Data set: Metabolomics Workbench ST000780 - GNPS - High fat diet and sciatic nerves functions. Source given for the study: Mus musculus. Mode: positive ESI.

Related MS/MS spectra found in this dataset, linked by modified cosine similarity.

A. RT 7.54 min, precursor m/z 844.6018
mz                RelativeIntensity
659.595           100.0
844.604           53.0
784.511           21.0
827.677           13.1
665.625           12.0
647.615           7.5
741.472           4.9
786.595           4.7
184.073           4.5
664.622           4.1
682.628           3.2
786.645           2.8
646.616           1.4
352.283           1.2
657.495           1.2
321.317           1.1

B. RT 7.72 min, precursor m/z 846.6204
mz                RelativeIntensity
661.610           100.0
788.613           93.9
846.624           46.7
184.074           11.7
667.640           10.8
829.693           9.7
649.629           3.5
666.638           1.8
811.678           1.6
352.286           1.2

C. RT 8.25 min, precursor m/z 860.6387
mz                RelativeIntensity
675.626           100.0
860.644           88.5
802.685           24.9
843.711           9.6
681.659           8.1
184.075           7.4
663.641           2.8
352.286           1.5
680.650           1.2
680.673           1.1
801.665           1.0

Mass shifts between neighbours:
C - A: 16.037 (+CH4)
B - A: 2.019 (+H2)

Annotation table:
A: [M+H]+ of PS 40:2, C46H86NO10P (rule-based lipid annotation).
C: Lipid: PS 41:1 (C47H90NO10P, [M+H]+). Sum composition; the individual chains are not resolved.
B: phosphatidylserine; PS 40:1; C46H88NO10P; [M+H]+.
